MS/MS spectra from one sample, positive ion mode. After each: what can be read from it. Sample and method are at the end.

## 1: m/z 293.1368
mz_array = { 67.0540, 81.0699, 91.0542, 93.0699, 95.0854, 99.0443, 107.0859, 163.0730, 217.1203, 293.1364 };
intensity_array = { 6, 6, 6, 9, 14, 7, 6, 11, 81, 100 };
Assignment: C14H22NaO5+; most likely C14H22O5 as [M+Na]+. No structure assigned. Confidence 0.96. RT 6.2 min.
Peaks: 293.1364: precursor; 217.1203: C12H18NaO2+ loss of C2H4O3; 163.0730: C8H12NaO2+ loss of C6H10O3; 107.0859: C8H11+ loss of C6H11NaO5; 99.0443: C5H7O2+ loss of C9H15NaO3; 95.0854: C7H11+ loss of C7H11NaO5; 93.0699: C7H9+; 91.0542: C7H7+; 81.0699: C6H9+; 67.0540: C5H7+

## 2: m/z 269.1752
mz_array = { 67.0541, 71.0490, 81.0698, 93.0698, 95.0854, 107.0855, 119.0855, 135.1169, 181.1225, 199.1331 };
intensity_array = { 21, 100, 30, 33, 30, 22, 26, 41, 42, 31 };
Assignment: The ion is C15H25O4+. Confidence 1.00. RT 5.9 min.
Peaks: 199.1331: C11H19O3+ loss of C4H6O; 181.1225: C11H17O2+ loss of C4H8O2; 135.1169: C10H15+ loss of C5H10O4; 119.0855: C9H11+ loss of C6H14O4; 107.0855: C8H11+ loss of C7H14O4; 95.0854: C7H11+ loss of C8H14O4; 93.0698: C7H9+ loss of C8H16O4; 81.0698: C6H9+ loss of C9H16O4; 71.0490: C4H7O+ loss of C11H18O3; 67.0541: C5H7+

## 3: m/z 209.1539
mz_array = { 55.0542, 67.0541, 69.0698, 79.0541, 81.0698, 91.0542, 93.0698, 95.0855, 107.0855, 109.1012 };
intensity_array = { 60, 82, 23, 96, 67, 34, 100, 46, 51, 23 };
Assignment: The ion is C13H21O2+. Confidence 1.00. RT 6.0 min.
Peaks: 109.1012: C8H13+ loss of C5H8O2; 107.0855: C8H11+ loss of C5H10O2; 95.0855: C7H11+ loss of C6H10O2; 93.0698: C7H9+ loss of C6H12O2; 91.0542: C7H7+ loss of C6H14O2; 81.0698: C6H9+ loss of C7H12O2; 79.0541: C6H7+ loss of C7H14O2; 69.0698: C5H9+ loss of C8H12O2; 67.0541: C5H7+ loss of C8H14O2; 55.0542: C4H7+ loss of C9H14O2

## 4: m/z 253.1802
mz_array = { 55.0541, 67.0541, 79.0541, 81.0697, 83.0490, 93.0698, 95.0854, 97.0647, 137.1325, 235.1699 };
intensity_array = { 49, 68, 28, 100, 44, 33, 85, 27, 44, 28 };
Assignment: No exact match. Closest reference: b-Caryophyllene oxide, C=C1CCC2OC2(C)CCC2C1CC2(C)C ([M+H]+ 221.1900), shifted by +31.9898 (+O2). Formula C15H24O3, [M+H]+. Most simply two more oxygens, position undetermined. The scaffold is a hypothesis. RT 5.9 min.
Peaks: 235.1699: C15H23O2+ loss of H2O; 137.1325: C10H17+ loss of C5H8O3; 97.0647: C6H9O+ loss of C9H16O2; 95.0854: C7H11+ loss of C8H14O3; 93.0698: C7H9+ loss of C8H16O3; 83.0490: C5H7O+ loss of C10H18O2; 81.0697: C6H9+ loss of C9H16O3; 79.0541: C6H7+ loss of C9H18O3; 67.0541: C5H7+ loss of C10H18O3; 55.0541: C4H7+ loss of C11H18O3

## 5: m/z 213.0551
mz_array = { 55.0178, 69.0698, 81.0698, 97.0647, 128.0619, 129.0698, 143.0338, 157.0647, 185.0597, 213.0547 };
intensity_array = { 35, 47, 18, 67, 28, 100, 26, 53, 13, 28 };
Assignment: The ion is C13H9O3+. Confidence 0.97. RT 5.8 min.
Peaks: 213.0547: precursor; 185.0597: C12H9O2+ loss of CO; 157.0647: C11H9O+ loss of C2O2; 129.0698: C10H9+ loss of C3O3; 128.0619: C10H8+•; 55.0178: C3H3O+ loss of C10H6O2

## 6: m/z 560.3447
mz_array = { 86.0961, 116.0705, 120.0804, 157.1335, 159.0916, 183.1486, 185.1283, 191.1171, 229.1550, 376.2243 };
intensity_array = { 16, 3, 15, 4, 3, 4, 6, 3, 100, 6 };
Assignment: C29H46N5O6+; most likely C29H45N5O6 as [M+H]+. No structure assigned. Class: Polypeptides. Confidence 0.97. RT 5.6 min.
Peaks: 376.2243: C20H30N3O4+ loss of C9H16N2O2; 229.1550: C11H21N2O3+; 185.1283: C9H17N2O2+; 157.1335: C8H17N2O+; 120.0804: C8H10N+; 86.0961: C5H12N+

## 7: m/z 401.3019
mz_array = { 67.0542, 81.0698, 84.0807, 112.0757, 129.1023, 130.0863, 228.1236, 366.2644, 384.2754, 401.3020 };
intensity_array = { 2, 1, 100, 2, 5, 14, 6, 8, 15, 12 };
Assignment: C21H41N2O5+; most likely C21H40N2O5 as [M+H]+. No structure assigned. Class: Carboxylic acids and derivatives. Confidence 0.92. RT 6.0 min.
Peaks: 401.3020: precursor; 384.2754: C21H38NO5+ loss of NH3; 366.2644: C21H36NO4+ loss of H2O + NH3; 228.1236: C11H18NO4+ loss of C10H23NO; 130.0863: C6H12NO2+; 129.1023: C6H13N2O+; 84.0807: C5H10N+
Ranked candidates for C21H40N2O5 [M+H]+: 13% NCCCCC(NC(=O)CCCCCCCCCCCCCC(=O)O)C(=O)O (in silico); 3% CCCCCCCCCCCC(=O)OCCC(=O)NC(CCCCN)C(=O)O (in silico); 84% something else

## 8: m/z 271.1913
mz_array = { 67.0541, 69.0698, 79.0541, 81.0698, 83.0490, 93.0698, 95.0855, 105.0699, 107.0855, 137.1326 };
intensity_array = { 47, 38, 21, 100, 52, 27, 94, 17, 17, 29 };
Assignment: C15H27O4+; most likely C15H26O4 as [M+H]+. No structure assigned. Confidence 0.97. RT 5.7 min.
Peaks: 137.1326: C10H17+ loss of C5H10O4; 107.0855: C8H11+ loss of C7H16O4; 105.0699: C8H9+ loss of C7H18O4; 95.0855: C7H11+ loss of C8H16O4; 93.0698: C7H9+ loss of C8H18O4; 83.0490: C5H7O+ loss of C10H20O3; 81.0698: C6H9+ loss of C9H18O4; 79.0541: C6H7+ loss of C9H20O4; 69.0698: C5H9+; 67.0541: C5H7+

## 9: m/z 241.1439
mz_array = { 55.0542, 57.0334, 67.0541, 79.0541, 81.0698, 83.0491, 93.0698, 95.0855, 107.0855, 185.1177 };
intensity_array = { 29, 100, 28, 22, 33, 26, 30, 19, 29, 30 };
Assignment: C13H21O4+; most likely C13H20O4 as [M+H]+. No structure assigned. Confidence 0.94. RT 6.1 min.
Peaks: 185.1177: C10H17O3+ loss of C3H4O; 107.0855: C8H11+ loss of C5H10O4; 95.0855: C7H11+ loss of C6H10O4; 93.0698: C7H9+ loss of C6H12O4; 83.0491: C5H7O+ loss of C8H14O3; 81.0698: C6H9+ loss of C7H12O4; 79.0541: C6H7+ loss of C7H14O4; 67.0541: C5H7+ loss of C8H14O4; 57.0334: C3H5O+ loss of C10H16O3; 55.0542: C4H7+ loss of C9H14O4

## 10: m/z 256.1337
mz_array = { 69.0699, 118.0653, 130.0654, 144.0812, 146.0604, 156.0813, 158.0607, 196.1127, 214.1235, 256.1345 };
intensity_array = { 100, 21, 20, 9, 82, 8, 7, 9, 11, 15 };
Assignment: The ion is C16H18NO2+. Class: Indoles and derivatives. Confidence 0.99. RT 5.9 min.
Peaks: 256.1345: precursor; 214.1235: C14H16NO+ loss of C2H2O; 196.1127: C14H14N+ loss of C2H4O2; 158.0607: C10H8NO+ loss of C6H10O; 156.0813: C11H10N+ loss of C5H8O2; 146.0604: C9H8NO+ loss of C7H10O; 144.0812: C10H10N+ loss of C6H8O2; 130.0654: C9H8N+ loss of C7H10O2; 118.0653: C8H8N+ loss of C8H10O2; 69.0699: C5H9+ loss of C11H9NO2

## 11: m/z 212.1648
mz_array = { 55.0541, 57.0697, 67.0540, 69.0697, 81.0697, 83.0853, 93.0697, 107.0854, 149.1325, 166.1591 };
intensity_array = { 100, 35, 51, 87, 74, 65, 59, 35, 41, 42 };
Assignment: The ion is C12H22NO2+. Confidence 1.00. RT 6.2 min.
Peaks: 166.1591: C11H20N+ loss of CH2O2; 149.1325: C11H17+ loss of CH5NO2; 107.0854: C8H11+ loss of C4H11NO2; 93.0697: C7H9+ loss of C5H13NO2; 83.0853: C6H11+ loss of C6H11NO2; 81.0697: C6H9+ loss of C6H13NO2; 69.0697: C5H9+ loss of C7H13NO2; 67.0540: C5H7+ loss of C7H15NO2; 57.0697: C4H9+ loss of C8H13NO2; 55.0541: C4H7+ loss of C8H15NO2
Ranked candidates: 6% 12-amino-12-oxododecanoic acid, NC(=O)CCCCCCCCCCC(=O)O as [M+H-H2O]+ (in silico); 6% azacyclotridecane-2,13-dione, O=C1CCCCCCCCCCC(=O)N1 as [M+H]+; 88% something else

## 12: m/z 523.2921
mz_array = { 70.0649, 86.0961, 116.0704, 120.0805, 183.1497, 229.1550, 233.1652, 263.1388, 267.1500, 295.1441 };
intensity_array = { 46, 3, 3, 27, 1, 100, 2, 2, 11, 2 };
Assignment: The ion is C29H39N4O5+. Confidence 0.99. RT 5.7 min.
Peaks: 267.1500: C17H19N2O+; 229.1550: C11H21N2O3+; 120.0805: C8H10N+; 70.0649: C4H8N+

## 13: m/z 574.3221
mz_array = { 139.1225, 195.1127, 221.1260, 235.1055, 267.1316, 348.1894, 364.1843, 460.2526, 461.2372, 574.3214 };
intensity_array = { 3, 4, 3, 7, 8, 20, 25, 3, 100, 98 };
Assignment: The ion is C27H45N5NaO7+. Class: Polypeptides. This ion alone may not settle the call. Confidence 0.93. RT 5.6 min.
Peaks: 574.3214: precursor; 461.2372: C21H34N4NaO6+ loss of C6H11NO; 267.1316: C11H20N2NaO4+; 235.1055: C10H16N2NaO3+

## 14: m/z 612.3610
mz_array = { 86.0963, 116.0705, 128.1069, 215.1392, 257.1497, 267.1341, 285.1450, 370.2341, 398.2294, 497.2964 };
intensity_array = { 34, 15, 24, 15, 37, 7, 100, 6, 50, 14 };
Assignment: C29H50N5O9+; most likely C29H49N5O9 as [M+H]+. No structure assigned. Class: Carboxylic acids and derivatives. Confidence 0.98. RT 5.7 min.
Peaks: 497.2964: C24H41N4O7+ loss of C5H9NO2; 398.2294: C19H32N3O6+; 370.2341: C18H32N3O5+; 285.1450: C13H21N2O5+; 267.1341: C13H19N2O4+; 257.1497: C12H21N2O4+; 215.1392: C10H19N2O3+; 128.1069: C7H14NO+; 116.0705: C5H10NO2+; 86.0963: C5H12N+

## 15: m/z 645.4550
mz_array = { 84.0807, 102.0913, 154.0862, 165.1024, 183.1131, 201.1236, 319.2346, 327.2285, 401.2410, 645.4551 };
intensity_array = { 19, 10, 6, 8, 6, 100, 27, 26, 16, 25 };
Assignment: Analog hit: deferoxamine | CC(=O)N(O)CCCCCNC(=O)CCC(=O)N(O)CCCCCNC(=O)CCC(=O)N(O)CCCCCN | [M+H]+ | delta +84.0939 | +C6H12. Likely C31H60N6O8, observed as [M+H]+. The formula is firmer than the structure. RT 6.2 min.
Peaks: 645.4551: precursor; 319.2346: C14H31N4O4+; 201.1236: C9H17N2O3+; 183.1131: C9H15N2O2+; 165.1024: C9H13N2O+; 154.0862: C8H12NO2+; 102.0913: C5H12NO+

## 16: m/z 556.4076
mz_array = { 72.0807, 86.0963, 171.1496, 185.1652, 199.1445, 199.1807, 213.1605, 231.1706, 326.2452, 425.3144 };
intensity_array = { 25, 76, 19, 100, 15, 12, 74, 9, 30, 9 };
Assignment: C28H54N5O6+; most likely C28H53N5O6 as [M+H]+. No structure assigned. Confidence 0.96. RT 5.6 min.
Peaks: 231.1706: C11H23N2O3+; 213.1605: C11H21N2O2+; 199.1807: C11H23N2O+; 199.1445: C10H19N2O2+; 185.1652: C10H21N2O+; 171.1496: C9H19N2O+; 86.0963: C5H12N+; 72.0807: C4H10N+

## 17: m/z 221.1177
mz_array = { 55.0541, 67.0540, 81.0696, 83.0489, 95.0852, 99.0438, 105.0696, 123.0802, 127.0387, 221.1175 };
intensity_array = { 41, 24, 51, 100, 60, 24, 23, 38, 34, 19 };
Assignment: The ion is C13H17O3+. Confidence 1.00. RT 6.2 min.
Peaks: 221.1175: precursor; 127.0387: C6H7O3+ loss of C7H10; 123.0802: C8H11O+ loss of C5H6O2; 105.0696: C8H9+ loss of C5H8O3; 99.0438: C5H7O2+ loss of C8H10O; 95.0852: C7H11+ loss of C6H6O3; 83.0489: C5H7O+ loss of C8H10O2; 81.0696: C6H9+ loss of C7H8O3; 67.0540: C5H7+ loss of C8H10O3; 55.0541: C4H7+ loss of C9H10O3

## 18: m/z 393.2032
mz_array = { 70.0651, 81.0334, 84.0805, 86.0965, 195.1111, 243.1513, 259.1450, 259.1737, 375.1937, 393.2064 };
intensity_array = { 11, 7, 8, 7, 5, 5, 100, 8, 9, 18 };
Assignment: C20H29N2O6+; most likely C20H28N2O6 as [M+H]+. No structure assigned. Class: Diazanaphthalenes. Confidence 0.95. RT 5.8 min.
Peaks: 393.2064: precursor; 259.1450: C15H19N2O2+ loss of C5H10O4; 86.0965: C5H12N+; 84.0805: C5H10N+; 81.0334: C5H5O+; 70.0651: C4H8N+
Ranked candidates for C20H28N2O6 [M+H]+: 49% Hunanamycin A, Cc1cc2c3c(c1C)C(C)(C)CCn3c(=O)c(=O)n2CC(O)C(O)C(O)CO; 17% Cc1cc2nc(OCC(O)C(O)C(O)CO)c(=O)n3c2c(c1C)C(C)(C)CC3; 34% something else

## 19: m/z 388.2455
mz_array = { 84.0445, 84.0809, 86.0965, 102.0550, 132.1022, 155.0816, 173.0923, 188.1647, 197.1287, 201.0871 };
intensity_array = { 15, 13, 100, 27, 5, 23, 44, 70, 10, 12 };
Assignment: C18H34N3O6+; most likely C18H33N3O6 as [M+H]+. No structure assigned. Class: Polypeptides. Confidence 0.99. RT 5.8 min.
Peaks: 201.0871: C8H13N2O4+ loss of C10H21NO2; 197.1287: C10H17N2O2+ loss of C8H17NO4; 188.1647: C10H22NO2+; 173.0923: C7H13N2O3+; 155.0816: C7H11N2O2+; 132.1022: C6H14NO2+; 102.0550: C4H8NO2+; 86.0965: C5H12N+; 84.0809: C5H10N+; 84.0445: C4H6NO+

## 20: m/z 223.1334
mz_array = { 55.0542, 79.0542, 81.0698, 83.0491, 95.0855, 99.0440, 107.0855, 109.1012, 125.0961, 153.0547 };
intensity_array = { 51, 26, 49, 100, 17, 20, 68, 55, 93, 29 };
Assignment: The ion is C13H19O3+. Confidence 0.99. RT 5.7 min.
Peaks: 153.0547: C8H9O3+ loss of C5H10; 125.0961: C8H13O+ loss of C5H6O2; 109.1012: C8H13+ loss of C5H6O3; 107.0855: C8H11+ loss of C5H8O3; 99.0440: C5H7O2+ loss of C8H12O; 95.0855: C7H11+ loss of C6H8O3; 83.0491: C5H7O+ loss of C8H12O2; 81.0698: C6H9+ loss of C7H10O3; 79.0542: C6H7+ loss of C7H12O3; 55.0542: C4H7+ loss of C9H12O3

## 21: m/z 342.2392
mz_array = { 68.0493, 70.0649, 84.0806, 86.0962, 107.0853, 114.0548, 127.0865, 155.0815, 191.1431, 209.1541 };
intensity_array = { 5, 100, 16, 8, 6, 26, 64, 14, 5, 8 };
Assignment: C17H32N3O4+; most likely C17H31N3O4 as [M+H]+. No structure assigned. Class: Polypeptides. Confidence 0.94. RT 5.9 min.
Peaks: 209.1541: C13H21O2+ loss of C4H11N3O2; 191.1431: C13H19O+ loss of C4H13N3O3; 155.0815: C7H11N2O2+ loss of C10H21NO2; 127.0865: C6H11N2O+; 114.0548: C5H8NO2+; 107.0853: C8H11+; 86.0962: C5H12N+; 84.0806: C5H10N+; 70.0649: C4H8N+; 68.0493: C4H6N+

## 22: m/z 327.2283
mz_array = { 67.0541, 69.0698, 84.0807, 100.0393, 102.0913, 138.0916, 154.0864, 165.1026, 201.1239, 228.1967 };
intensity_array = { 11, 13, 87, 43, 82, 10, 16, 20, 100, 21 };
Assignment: The ion is C17H31N2O4+. Confidence 0.99. RT 6.3 min.
Peaks: 228.1967: C13H26NO2+ loss of C4H5NO2; 201.1239: C9H17N2O3+ loss of C8H14O; 165.1026: C9H13N2O+ loss of C8H18O3; 154.0864: C8H12NO2+ loss of C9H19NO2; 138.0916: C8H12NO+ loss of C9H19NO3; 102.0913: C5H12NO+; 100.0393: C4H6NO2+; 84.0807: C5H10N+; 69.0698: C5H9+; 67.0541: C5H7+

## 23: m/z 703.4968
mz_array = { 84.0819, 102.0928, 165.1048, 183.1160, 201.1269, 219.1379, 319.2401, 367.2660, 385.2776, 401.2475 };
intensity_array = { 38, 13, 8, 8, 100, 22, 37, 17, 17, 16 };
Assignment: No confident match or formula. RT 6.0 min.

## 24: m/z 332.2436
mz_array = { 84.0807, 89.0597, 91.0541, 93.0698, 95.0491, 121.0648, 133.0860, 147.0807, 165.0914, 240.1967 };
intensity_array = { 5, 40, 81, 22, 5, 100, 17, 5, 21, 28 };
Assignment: The ion is best explained as C17H34NO5+. RT 6.2 min.
Peaks: 240.1967: C14H26NO2+ loss of C3H8O3; 165.0914: C10H13O2+ loss of C7H21NO3; 147.0807: C10H11O+ loss of C7H23NO4; 121.0648: C8H9O+; 95.0491: C6H7O+; 93.0698: C7H9+; 91.0541: C7H7+; 84.0807: C5H10N+

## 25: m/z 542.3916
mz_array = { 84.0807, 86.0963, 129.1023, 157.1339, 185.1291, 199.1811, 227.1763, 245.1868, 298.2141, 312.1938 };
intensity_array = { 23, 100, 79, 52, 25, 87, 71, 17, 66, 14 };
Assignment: C27H52N5O6+; most likely C27H51N5O6 as [M+H]+. No structure assigned. Confidence 0.96. RT 5.6 min.
Peaks: 312.1938: C17H28O5+•; 245.1868: C12H25N2O3+; 227.1763: C12H23N2O2+; 199.1811: C11H23N2O+; 185.1291: C9H17N2O2+; 157.1339: C8H17N2O+; 129.1023: C6H13N2O+; 86.0963: C5H12N+; 84.0807: C5H10N+

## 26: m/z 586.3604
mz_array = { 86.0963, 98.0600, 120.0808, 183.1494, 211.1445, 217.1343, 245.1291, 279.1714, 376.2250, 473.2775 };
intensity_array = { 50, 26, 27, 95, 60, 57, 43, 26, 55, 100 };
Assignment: C31H48N5O6+; most likely C31H47N5O6 as [M+H]+. No structure assigned. Class: Polypeptides. Confidence 0.94. RT 5.7 min.
Peaks: 279.1714: C15H23N2O3+; 245.1291: C14H17N2O2+; 217.1343: C13H17N2O+; 211.1445: C11H19N2O2+; 183.1494: C10H19N2O+; 120.0808: C8H10N+; 98.0600: C5H8NO+; 86.0963: C5H12N+
Ranked candidates for C31H47N5O6 [M+H]+: 8% CCC(C)C(N)C(=O)N1CCCC1C(=O)N1CCCC1C(=O)NC(CC(C)C)C(=O)NC(Cc1ccccc1)C(=O)O (in silico); 5% CC(C)CC(N)C(=O)N1CCCC1C(=O)N1CCCC1C(=O)NC(CC(C)C)C(=O)NC(Cc1ccccc1)C(=O)O (in silico); 87% something else

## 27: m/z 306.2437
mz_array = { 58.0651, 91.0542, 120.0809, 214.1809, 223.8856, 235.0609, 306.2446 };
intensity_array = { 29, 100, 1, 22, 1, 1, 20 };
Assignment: The ion is C19H32NO2+. Class: Benzene and substituted derivatives. Confidence 1.00. RT 5.8 min.
Peaks: 306.2446: precursor; 214.1809: C12H24NO2+ loss of C7H8; 91.0542: C7H7+; 58.0651: C3H8N+

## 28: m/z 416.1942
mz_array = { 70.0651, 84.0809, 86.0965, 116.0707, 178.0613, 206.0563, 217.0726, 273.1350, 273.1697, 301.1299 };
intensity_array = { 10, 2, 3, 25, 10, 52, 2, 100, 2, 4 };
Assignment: C20H26N5O5+; most likely C20H25N5O5 as [M+H]+. No structure assigned. Class: Carboxylic acids and derivatives. Confidence 0.97. RT 5.8 min.
Peaks: 301.1299: C15H17N4O3+ loss of C5H9NO2; 273.1350: C14H17N4O2+ loss of C6H9NO3; 206.0563: C9H8N3O3+; 178.0613: C8H8N3O2+; 116.0707: C5H10NO2+; 70.0651: C4H8N+

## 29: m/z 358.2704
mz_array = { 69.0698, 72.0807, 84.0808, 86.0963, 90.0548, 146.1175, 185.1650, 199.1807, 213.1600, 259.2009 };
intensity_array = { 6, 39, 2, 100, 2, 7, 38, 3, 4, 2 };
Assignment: C18H36N3O4+; most likely C18H35N3O4 as [M+H]+. No structure assigned. Class: Polypeptides. Confidence 0.99. RT 5.9 min.
Peaks: 213.1600: C11H21N2O2+ loss of C7H15NO2; 185.1650: C10H21N2O+ loss of C8H15NO3; 146.1175: C7H16NO2+; 86.0963: C5H12N+; 72.0807: C4H10N+; 69.0698: C5H9+

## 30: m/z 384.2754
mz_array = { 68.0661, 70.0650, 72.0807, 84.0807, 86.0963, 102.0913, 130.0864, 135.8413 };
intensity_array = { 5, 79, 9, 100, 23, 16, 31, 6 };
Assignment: Ion formula probably C21H38NO5+. Confidence 0.57. RT 6.0 min.
Peaks: 130.0864: C6H12NO2+; 102.0913: C5H12NO+; 86.0963: C5H12N+; 84.0807: C5H10N+; 72.0807: C4H10N+; 70.0650: C4H8N+

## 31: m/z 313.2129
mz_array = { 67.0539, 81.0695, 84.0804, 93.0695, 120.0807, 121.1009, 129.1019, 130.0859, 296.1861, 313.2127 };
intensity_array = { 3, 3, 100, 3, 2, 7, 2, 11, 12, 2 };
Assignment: The ion is C16H29N2O4+. Confidence 0.99. RT 5.9 min.
Peaks: 313.2127: precursor; 296.1861: C16H26NO4+ loss of NH3; 130.0859: C6H12NO2+ loss of C10H17NO2; 121.1009: C9H13+ loss of C7H16N2O4; 84.0804: C5H10N+

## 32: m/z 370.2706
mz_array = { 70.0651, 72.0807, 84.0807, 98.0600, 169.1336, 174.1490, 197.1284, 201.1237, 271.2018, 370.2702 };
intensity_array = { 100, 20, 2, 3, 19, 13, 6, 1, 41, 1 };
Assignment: C19H36N3O4+; most likely C19H35N3O4 as [M+H]+. No structure assigned. Confidence 0.97. RT 6.0 min.
Peaks: 370.2702: precursor; 271.2018: C14H27N2O3+ loss of C5H9NO; 197.1284: C10H17N2O2+ loss of C9H19NO2; 174.1490: C9H20NO2+ loss of C10H16N2O2; 169.1336: C9H17N2O+; 72.0807: C4H10N+; 70.0651: C4H8N+

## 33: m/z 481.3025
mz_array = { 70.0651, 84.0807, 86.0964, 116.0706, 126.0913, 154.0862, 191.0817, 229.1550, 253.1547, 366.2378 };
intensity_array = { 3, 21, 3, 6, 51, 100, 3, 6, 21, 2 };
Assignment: The ion is C24H41N4O6+. Class: Polypeptides. Confidence 0.97. RT 6.1 min.
Peaks: 253.1547: C13H21N2O3+; 229.1550: C11H21N2O3+; 154.0862: C8H12NO2+; 126.0913: C7H12NO+; 116.0706: C5H10NO2+; 84.0807: C5H10N+

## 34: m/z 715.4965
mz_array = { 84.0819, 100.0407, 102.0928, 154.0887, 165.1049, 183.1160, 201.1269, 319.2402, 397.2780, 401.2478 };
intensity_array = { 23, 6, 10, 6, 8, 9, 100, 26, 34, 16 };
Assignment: Unknown. RT 6.2 min.

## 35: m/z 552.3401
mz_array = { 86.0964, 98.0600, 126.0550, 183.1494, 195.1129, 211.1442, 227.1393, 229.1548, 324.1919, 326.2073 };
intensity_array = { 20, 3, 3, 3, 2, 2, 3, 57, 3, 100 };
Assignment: The ion is C27H46N5O7+. Class: Polypeptides. Confidence 0.95. RT 5.6 min.
Peaks: 326.2073: C16H28N3O4+; 229.1548: C11H21N2O3+; 86.0964: C5H12N+

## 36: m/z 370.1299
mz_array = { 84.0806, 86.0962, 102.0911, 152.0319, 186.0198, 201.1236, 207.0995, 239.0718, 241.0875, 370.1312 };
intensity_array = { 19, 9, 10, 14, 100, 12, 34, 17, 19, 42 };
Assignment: C15H25NNaO6S+; most likely C15H25NO6S as [M+Na]+. No structure assigned. Class: Carboxylic acids and derivatives. Confidence 0.93. RT 5.5 min.
Peaks: 370.1312: precursor; 241.0875: C10H18NaO3S+ loss of C5H7NO3; 239.0718: C10H16NaO3S+ loss of C5H9NO3; 207.0995: C10H16NaO3+ loss of C5H9NO3S; 186.0198: C5H9NNaO3S+ loss of C10H16O3; 152.0319: C5H7NNaO3+; 102.0911: C5H12NO+; 86.0962: C5H12N+; 84.0806: C5H10N+

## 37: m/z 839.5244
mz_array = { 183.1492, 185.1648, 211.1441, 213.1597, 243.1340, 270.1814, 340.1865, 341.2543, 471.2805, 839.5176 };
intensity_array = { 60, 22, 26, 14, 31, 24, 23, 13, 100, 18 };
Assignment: Not annotated. RT 5.8 min.

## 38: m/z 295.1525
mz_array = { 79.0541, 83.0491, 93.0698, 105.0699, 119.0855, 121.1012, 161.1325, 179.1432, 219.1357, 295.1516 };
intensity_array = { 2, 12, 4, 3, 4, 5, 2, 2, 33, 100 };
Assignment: The ion is C14H24NaO5+. This ion alone may not settle the call. Confidence 0.92. RT 5.7 min.
Peaks: 295.1516: precursor; 219.1357: C12H20NaO2+ loss of C2H4O3; 179.1432: C12H19O+ loss of C2H5NaO4; 161.1325: C12H17+ loss of C2H7NaO5; 121.1012: C9H13+ loss of C5H11NaO5; 119.0855: C9H11+ loss of C5H13NaO5; 105.0699: C8H9+ loss of C6H15NaO5; 93.0698: C7H9+; 83.0491: C5H7O+; 79.0541: C6H7+

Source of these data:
Organism: Streptomyces coelicolor
MS platform: Orbitrap ID-X
This injection: method: Orbitrap ID-X LC-MS/MS; extract: butanol
Project: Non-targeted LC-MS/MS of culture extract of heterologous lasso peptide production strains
Keywords: Lasso Peptides, Heterologous Production, Natural Products
Accession: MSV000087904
